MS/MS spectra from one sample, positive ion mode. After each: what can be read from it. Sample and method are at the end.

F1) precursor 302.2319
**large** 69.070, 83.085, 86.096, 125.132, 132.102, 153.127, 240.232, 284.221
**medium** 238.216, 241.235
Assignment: Assigned ions: 284.221 C16H30NO3+, 132.102 C6H14NO2+, 86.096 C5H12N+. C16H32NO4+; most likely C16H31NO4 as [M+H]+. No structure assigned. Retention 315 s.

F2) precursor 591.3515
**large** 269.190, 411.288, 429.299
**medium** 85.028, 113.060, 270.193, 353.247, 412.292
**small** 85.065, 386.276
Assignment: Assigned ions: 429.299 C27H41O4+, 411.288 C27H39O3+, 353.247 C24H33O2+, 269.190 C19H25O+, 113.060 C6H9O2+, 85.028 C4H5O2+. C33H51O9+; most likely C33H50O9 as [M+H]+. No structure assigned. Retention 315 s.

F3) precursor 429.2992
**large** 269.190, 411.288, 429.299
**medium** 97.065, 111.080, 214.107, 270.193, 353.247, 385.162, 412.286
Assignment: Peaks explained: 411.288 C27H39O3+, 269.190 C19H25O+, 111.080 C7H11O+. Ion formula C27H41O4+; adduct and structure open. Retention 316 s.

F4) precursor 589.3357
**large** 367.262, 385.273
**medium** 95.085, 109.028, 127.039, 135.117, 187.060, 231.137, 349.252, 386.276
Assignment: Fragment formulas: 385.273 C25H37O3+, 367.262 C25H35O2+. C33H49O9+; most likely C33H48O9 as [M+H]+. No structure assigned. Retention 317 s.

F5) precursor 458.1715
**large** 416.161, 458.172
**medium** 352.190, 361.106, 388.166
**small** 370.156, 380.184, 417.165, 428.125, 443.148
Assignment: Unassigned. Retention 320 s.

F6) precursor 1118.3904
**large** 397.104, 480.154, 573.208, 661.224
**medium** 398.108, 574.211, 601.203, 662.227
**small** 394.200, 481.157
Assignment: Unknown. Retention 321 s.

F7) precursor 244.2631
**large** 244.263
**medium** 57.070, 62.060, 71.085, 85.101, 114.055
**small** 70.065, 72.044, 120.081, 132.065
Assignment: Fragment formulas: 85.101 C6H13+, 71.085 C5H11+, 62.060 C2H8NO+, 57.070 C4H9+. C15H34NO+; most likely C15H33NO as [M+H]+. No structure assigned. Retention 322 s.
Chance of each structure for C15H33NO [M+H]+: 2-(tridecan-2-ylamino)ethanol, CCCCCCCCCCCC(C)NCCO 0.15; something else 0.85

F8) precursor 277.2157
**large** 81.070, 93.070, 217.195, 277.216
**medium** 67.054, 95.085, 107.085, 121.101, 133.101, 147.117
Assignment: Fragments: 217.195 C16H25+, 147.117 C11H15+, 121.101 C9H13+, 107.085 C8H11+, 93.070 C7H9+, 81.070 C6H9+. Ion formula C18H29O2+; adduct and structure open. Retention 324 s.

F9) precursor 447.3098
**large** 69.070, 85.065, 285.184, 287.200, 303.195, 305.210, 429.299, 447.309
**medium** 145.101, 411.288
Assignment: Assigned ions: 429.299 C27H41O4+, 303.195 C19H27O3+, 287.200 C19H27O2+. Ion formula C27H43O5+; adduct and structure open. Retention 326 s.

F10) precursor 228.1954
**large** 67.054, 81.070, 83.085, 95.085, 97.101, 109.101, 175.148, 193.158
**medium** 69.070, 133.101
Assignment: Peaks explained: 175.148 C13H19+, 95.085 C7H11+. Ion formula C13H26NO2+; adduct and structure open. Retention 327 s.

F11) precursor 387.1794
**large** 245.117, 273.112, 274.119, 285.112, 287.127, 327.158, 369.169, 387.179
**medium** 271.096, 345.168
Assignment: Peaks explained: 369.169 C22H25O5+, 327.158 C20H23O4+, 287.127 C17H19O4+, 285.112 C17H17O4+. Ion formula C22H27O6+; adduct and structure open. Retention 328 s.

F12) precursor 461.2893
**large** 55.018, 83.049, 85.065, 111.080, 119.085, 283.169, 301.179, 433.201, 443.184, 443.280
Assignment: Main product ions: 283.169 C19H23O2+, 111.080 C7H11O+. Ion formula C27H41O6+; adduct and structure open. Retention 330 s.

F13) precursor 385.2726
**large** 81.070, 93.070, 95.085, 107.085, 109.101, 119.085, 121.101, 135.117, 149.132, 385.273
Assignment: [M+H-H2O]+, C25H38O4, CC1=CCC2(C)C(=O)C(O)=C(C(C)CO)C2CC=C(C)C(O)CCC(C)=CCC1, terpestacin [level 2]. Retention 332 s.

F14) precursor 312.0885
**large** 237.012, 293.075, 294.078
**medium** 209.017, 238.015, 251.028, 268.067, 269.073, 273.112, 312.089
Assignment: Not annotated. Retention 334 s.

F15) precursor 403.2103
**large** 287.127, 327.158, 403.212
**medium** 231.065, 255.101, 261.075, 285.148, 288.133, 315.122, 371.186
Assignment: Peaks explained: 371.186 C22H27O5+, 327.158 C20H23O4+, 287.127 C17H19O4+, 231.065 C13H11O4+. C23H31O6+; most likely C23H30O6 as [M+H]+. No structure assigned. Retention 335 s.

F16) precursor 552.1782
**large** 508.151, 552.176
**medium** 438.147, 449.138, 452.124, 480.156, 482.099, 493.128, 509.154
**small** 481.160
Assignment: No confident match or formula. Retention 335 s.

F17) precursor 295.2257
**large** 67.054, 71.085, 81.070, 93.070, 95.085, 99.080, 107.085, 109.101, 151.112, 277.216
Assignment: Peaks explained: 277.216 C18H29O2+, 81.070 C6H9+, 67.054 C5H7+. Ion formula C18H31O3+; adduct and structure open. Retention 336 s.

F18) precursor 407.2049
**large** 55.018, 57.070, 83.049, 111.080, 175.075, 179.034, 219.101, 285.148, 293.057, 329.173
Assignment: Fragment formulas: 219.101 C13H15O3+, 111.080 C7H11O+, 83.049 C5H7O+. C22H31O7+; most likely C22H30O7 as [M+H]+. No structure assigned. Retention 338 s.

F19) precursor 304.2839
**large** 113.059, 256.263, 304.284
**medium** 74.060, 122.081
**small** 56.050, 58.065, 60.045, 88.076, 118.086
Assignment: Peaks explained: 256.263 C16H34NO+, 122.081 C4H12NO3+, 113.059 C6H9O2+, 74.060 C3H8NO+. Ion formula C17H38NO3+; adduct and structure open. Retention 338 s.

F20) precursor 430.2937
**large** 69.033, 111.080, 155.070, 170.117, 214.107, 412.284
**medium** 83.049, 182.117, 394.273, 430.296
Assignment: Main product ions: 412.284 C26H38NO3+, 214.107 C10H16NO4+, 69.033 C4H5O+. Ion formula C26H40NO4+; adduct and structure open. Retention 341 s.

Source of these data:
Species: Alternaria
MS platform: Q Exactive
Sample: extract: ethyl acetate; method: C18 reverse phase, positive ESI, Q Exactive; time: 3 weeks; material: fungal culture extract
Study: Chemical and Genetic Fungal Diversity
Tags: LCMS, ALTERNARIA
Repository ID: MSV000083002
